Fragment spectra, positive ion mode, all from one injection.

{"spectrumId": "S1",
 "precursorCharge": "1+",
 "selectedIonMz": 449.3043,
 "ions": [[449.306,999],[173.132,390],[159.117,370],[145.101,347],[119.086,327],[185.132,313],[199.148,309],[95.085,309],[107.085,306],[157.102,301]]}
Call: The ion is C30H41O3+. RT = 307 s.
Peaks: m/z 449.306 C30H41O3+ precursor; m/z 199.148 C15H19+; m/z 185.132 C14H17+; m/z 173.132 C13H17+; m/z 159.117 C12H15+; m/z 157.102 C12H13+; m/z 145.101 C11H13+; m/z 119.086 C9H11+; m/z 107.085 C8H11+; m/z 95.085 C7H11+

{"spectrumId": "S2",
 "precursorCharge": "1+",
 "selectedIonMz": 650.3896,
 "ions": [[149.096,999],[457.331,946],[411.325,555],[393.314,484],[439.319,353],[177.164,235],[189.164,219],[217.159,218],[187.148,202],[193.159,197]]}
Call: C35H56NO10+; most likely C35H52O10 as [M+NH4]+. No structure assigned. RT = 307 s.
Peaks: m/z 457.331 C29H45O4+; m/z 439.319 C29H43O3+; m/z 411.325 C28H43O2+; m/z 393.314 C28H41O+; m/z 217.159 C15H21O+; m/z 193.159 C13H21O+; m/z 189.164 C14H21+; m/z 187.148 C14H19+; m/z 177.164 C13H21+; m/z 149.096 C10H13O+

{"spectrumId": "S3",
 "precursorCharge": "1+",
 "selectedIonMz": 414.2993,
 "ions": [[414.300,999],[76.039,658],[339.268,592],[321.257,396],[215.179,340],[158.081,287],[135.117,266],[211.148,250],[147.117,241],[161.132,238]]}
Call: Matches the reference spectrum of Glycoursodeoxycholic acid. Formula C26H43NO5, ion [M+H-2H2O]+, structure CC(CCC(=O)NCC(=O)O)C1CCC2C3C(O)CC4CC(O)CCC4(C)C3CCC12C. Alternative with the same formula: glycodeoxycholic acid (CC(CCC(=O)NCC(=O)O)C1CCC2C3CCC4CC(O)CCC4(C)C3CC(O)C12C). Belongs to Steroids and steroid derivatives. RT = 309 s.
Peaks: m/z 414.300 C26H40NO3+ precursor; m/z 339.268 C24H35O+ loss of C2H5NO2; m/z 321.257 C24H33+ loss of C2H7NO3; m/z 215.179 C16H23+; m/z 211.148 C16H19+; m/z 161.132 C12H17+; m/z 158.081 C7H12NO3+; m/z 147.117 C11H15+; m/z 135.117 C10H15+; m/z 76.039 C2H6NO2+

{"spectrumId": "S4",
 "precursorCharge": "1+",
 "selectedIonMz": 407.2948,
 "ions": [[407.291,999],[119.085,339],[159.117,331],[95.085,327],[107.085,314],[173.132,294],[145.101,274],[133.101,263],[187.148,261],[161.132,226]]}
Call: Unknown. RT = 309 s

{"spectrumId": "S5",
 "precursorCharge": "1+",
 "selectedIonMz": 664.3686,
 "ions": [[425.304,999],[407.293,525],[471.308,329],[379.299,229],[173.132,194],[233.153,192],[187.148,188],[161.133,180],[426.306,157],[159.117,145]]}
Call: C35H54NO11+; most likely C35H50O11 as [M+NH4]+. No structure assigned. RT = 311 s.
Peaks: m/z 425.304 C28H41O3+; m/z 407.293 C28H39O2+; m/z 379.299 C27H39O+; m/z 233.153 C15H21O2+; m/z 187.148 C14H19+; m/z 173.132 C13H17+; m/z 161.133 C12H17+; m/z 159.117 C12H15+

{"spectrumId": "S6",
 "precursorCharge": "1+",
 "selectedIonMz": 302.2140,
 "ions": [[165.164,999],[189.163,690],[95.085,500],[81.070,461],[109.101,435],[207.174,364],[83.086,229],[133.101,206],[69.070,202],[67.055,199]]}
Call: Tentative composition C16H32NO2S+. RT = 312 s.
Peaks: m/z 207.174 C14H23O+ loss of C2H9NOS; m/z 189.163 C14H21+; m/z 165.164 C12H21+; m/z 133.101 C10H13+; m/z 109.101 C8H13+; m/z 95.085 C7H11+; m/z 83.086 C6H11+; m/z 81.070 C6H9+; m/z 69.070 C5H9+; m/z 67.055 C5H7+

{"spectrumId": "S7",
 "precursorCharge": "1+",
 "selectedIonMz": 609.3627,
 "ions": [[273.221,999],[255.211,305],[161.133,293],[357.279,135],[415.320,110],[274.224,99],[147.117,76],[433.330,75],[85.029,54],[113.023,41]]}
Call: The ion is C33H53O10+. Likely class: Steroids and steroid derivatives. RT = 312 s.
Peaks: m/z 433.330 C27H45O4+; m/z 415.320 C27H43O3+; m/z 357.279 C24H37O2+; m/z 273.221 C19H29O+; m/z 255.211 C19H27+; m/z 161.133 C12H17+; m/z 147.117 C11H15+; m/z 113.023 C5H5O3+; m/z 85.029 C4H5O2+

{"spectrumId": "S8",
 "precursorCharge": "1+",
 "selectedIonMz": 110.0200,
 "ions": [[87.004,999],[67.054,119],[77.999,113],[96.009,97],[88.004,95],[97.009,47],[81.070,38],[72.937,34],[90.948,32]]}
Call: No confident match or formula. RT = 313 s

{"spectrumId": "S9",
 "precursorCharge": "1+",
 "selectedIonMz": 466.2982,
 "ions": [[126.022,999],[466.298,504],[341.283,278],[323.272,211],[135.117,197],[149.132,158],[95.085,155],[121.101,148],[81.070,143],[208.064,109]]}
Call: Putatively Taurolithocholic acid (C26H45NO5S, [M+H-H2O]+): CC(CCC(=O)NCCS(=O)(=O)O)C1CCC2C3CCC4CC(O)CCC4(C)C3CCC12C. Class: Lipids and lipid-like molecules / Steroids and steroid derivatives. RT = 313 s.
Peaks: m/z 466.298 C26H44NO4S+ precursor; m/z 341.283 C24H37O+; m/z 323.272 C24H35+; m/z 208.064 C7H14NO4S+; m/z 149.132 C11H17+; m/z 135.117 C10H15+; m/z 126.022 C2H8NO3S+; m/z 121.101 C9H13+; m/z 95.085 C7H11+; m/z 81.070 C6H9+

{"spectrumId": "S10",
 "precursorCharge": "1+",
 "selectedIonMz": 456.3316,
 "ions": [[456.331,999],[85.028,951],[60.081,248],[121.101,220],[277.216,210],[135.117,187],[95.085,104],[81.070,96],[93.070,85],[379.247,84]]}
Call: acylcarnitine; CAR 18:2;O2; C25H45NO6; [M+H]+. RT = 314 s.
Peaks: m/z 456.331 C25H46NO6+ precursor; m/z 379.247 C22H35O5+ loss of C3H11NO; m/z 277.216 C18H29O2+; m/z 135.117 C10H15+; m/z 121.101 C9H13+; m/z 95.085 C7H11+; m/z 93.070 C7H9+; m/z 85.028 C4H5O2+; m/z 81.070 C6H9+; m/z 60.081 C3H10N+

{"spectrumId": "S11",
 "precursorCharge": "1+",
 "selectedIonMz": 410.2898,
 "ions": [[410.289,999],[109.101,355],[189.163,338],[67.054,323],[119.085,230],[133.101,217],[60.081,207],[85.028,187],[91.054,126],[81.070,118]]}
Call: [M+H]+ of CAR 16:3;O, C23H39NO5 (rule-based lipid annotation). RT = 314 s.
Peaks: m/z 410.289 C23H40NO5+ precursor; m/z 189.163 C14H21+; m/z 133.101 C10H13+; m/z 119.085 C9H11+; m/z 109.101 C8H13+; m/z 91.054 C7H7+; m/z 85.028 C4H5O2+; m/z 81.070 C6H9+; m/z 67.054 C5H7+; m/z 60.081 C3H10N+

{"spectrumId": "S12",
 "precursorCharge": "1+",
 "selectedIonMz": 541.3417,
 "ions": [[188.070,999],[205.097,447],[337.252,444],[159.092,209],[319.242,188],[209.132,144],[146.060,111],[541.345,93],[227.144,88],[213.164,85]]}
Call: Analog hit: Trp-DCA | CC(CCC(=O)NC(Cc1c[nH]c2ccccc12)C(=O)O)C1CCC2C3CCC4CC(O)CCC4(C)C3CC(O)C12C | [M+H-2H2O]+ | delta -2.0157 | -H2. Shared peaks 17, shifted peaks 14. That gives C35H45N2O3+. The formula is firmer than the structure. RT = 315 s.
Peaks: m/z 541.345 C35H45N2O3+ precursor; m/z 337.252 C24H33O+; m/z 319.242 C24H31+; m/z 213.164 C16H21+; m/z 209.132 C16H17+; m/z 205.097 C11H13N2O2+; m/z 188.070 C11H10NO2+; m/z 159.092 C10H11N2+; m/z 146.060 C9H8NO+

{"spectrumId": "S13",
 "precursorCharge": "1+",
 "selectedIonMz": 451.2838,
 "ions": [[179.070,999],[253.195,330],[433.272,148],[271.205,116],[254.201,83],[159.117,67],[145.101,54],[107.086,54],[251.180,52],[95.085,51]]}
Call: Tentative composition C29H39O4+. RT = 315 s.
Peaks: m/z 433.272 C29H37O3+ loss of H2O; m/z 271.205 C19H27O+; m/z 253.195 C19H25+; m/z 251.180 C19H23+; m/z 179.070 C10H11O3+; m/z 159.117 C12H15+; m/z 145.101 C11H13+; m/z 107.086 C8H11+; m/z 95.085 C7H11+

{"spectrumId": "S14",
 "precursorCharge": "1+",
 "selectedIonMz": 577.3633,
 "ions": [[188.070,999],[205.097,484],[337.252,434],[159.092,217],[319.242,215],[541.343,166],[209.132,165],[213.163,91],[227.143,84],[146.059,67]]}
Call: Level 2: Trp-CA | C35H50N2O6 | [M+H-H2O]+ | CC(CCC(=O)NC(Cc1c[nH]c2ccccc12)C(=O)O)C1CCC2C3C(O)CC4CC(O)CCC4(C)C3CC(O)C12C. RT = 316 s.
Peaks: m/z 541.343 C35H45N2O3+ loss of 2 H2O; m/z 337.252 C24H33O+; m/z 319.242 C24H31+; m/z 227.143 C16H19O+; m/z 213.163 C16H21+; m/z 209.132 C16H17+; m/z 205.097 C11H13N2O2+; m/z 188.070 C11H10NO2+; m/z 159.092 C10H11N2+ tryptophan immonium; m/z 146.059 C9H8NO+

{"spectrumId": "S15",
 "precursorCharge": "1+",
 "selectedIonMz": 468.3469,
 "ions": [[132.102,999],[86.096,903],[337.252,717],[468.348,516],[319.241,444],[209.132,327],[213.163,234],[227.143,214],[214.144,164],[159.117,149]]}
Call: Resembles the [M+H-2H2O]+ spectrum of Ile-DCA (CCC(C)C(NC(=O)CCC(C)C1CCC2C3CCC4CC(O)CCC4(C)C3CC(O)C12C)C(=O)O, m/z 470.3629); the precursor differs by -H2. 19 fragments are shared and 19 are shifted. That gives C30H46NO3+. The link is tentative. RT = 316 s.
Peaks: m/z 468.348 C30H46NO3+ precursor; m/z 337.252 C24H33O+; m/z 319.241 C24H31+; m/z 227.143 C16H19O+; m/z 214.144 C11H20NO3+; m/z 213.163 C16H21+; m/z 209.132 C16H17+; m/z 159.117 C12H15+; m/z 132.102 C6H14NO2+; m/z 86.096 C5H12N+

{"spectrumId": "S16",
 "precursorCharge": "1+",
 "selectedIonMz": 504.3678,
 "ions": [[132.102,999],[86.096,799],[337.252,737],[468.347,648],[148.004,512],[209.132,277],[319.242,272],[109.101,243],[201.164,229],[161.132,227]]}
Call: The ion is C30H50NO5+. Likely class: Steroids and steroid derivatives. RT = 316 s.
Peaks: m/z 468.347 C30H46NO3+ loss of 2 H2O; m/z 209.132 C16H17+; m/z 201.164 C15H21+; m/z 161.132 C12H17+; m/z 132.102 C6H14NO2+; m/z 109.101 C8H13+; m/z 86.096 C5H12N+

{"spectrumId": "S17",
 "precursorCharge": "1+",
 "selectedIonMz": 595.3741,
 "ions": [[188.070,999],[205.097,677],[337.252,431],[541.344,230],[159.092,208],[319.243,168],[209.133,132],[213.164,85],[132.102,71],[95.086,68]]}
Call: C35H51N2O6+; most likely C35H50N2O6 as [M+H]+. No structure assigned. Likely class: Steroids and steroid derivatives. RT = 317 s.
Peaks: m/z 337.252 C24H33O+; m/z 319.243 C24H31+; m/z 213.164 C16H21+; m/z 209.133 C16H17+; m/z 205.097 C11H13N2O2+; m/z 188.070 C11H10NO2+; m/z 159.092 C10H11N2+; m/z 132.102 C6H14NO2+; m/z 95.086 C7H11+

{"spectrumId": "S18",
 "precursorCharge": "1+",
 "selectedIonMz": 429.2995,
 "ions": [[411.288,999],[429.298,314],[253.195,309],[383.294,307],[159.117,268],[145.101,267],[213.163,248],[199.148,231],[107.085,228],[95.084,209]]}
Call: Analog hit: Anhydroscymnol | CC(CCC1OCC1CO)C1CCC2C3C(O)CC4CC(O)CCC4(C)C3CC(O)C12C | [M+H-2H2O]+ | delta +13.9793 | +O -H2. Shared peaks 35, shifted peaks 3. Ion formula C27H41O4+. Reads as CH2 oxidized to a carbonyl. Treat the relationship as a lead only. RT = 317 s.
Peaks: m/z 429.298 C27H41O4+ precursor; m/z 411.288 C27H39O3+ loss of H2O; m/z 253.195 C19H25+; m/z 213.163 C16H21+; m/z 199.148 C15H19+; m/z 159.117 C12H15+; m/z 145.101 C11H13+; m/z 107.085 C8H11+

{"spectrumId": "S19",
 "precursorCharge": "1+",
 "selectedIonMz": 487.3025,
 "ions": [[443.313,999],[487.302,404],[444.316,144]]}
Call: C27H44NaO6+; most likely C27H44O6 as [M+Na]+. No structure assigned. Likely class: Steroids and steroid derivatives. RT = 317 s.
Peaks: m/z 487.302 C27H44NaO6+ precursor; m/z 443.313 C26H44NaO4+ loss of CO2

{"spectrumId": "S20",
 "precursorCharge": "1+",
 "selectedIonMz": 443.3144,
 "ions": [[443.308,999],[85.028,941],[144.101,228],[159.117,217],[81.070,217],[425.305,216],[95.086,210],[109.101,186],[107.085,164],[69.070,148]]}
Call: Unknown. RT = 317 s

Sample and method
Sample origin: Mus musculus
Mass spectrometer: Q Exactive
Study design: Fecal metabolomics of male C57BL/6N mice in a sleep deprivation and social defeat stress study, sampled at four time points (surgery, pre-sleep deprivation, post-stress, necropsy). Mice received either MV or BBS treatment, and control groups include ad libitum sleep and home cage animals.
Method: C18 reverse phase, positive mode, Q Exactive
Treatment: MV
Sleep: sleep deprivation
Material: stool
Latitude and longitude as deposited: 42.06 N, 87.67 W
Strain: C57BL/6N
Extract: methanol-water (1:1)
Time: necropsy
Title: ONR Primary - Stool
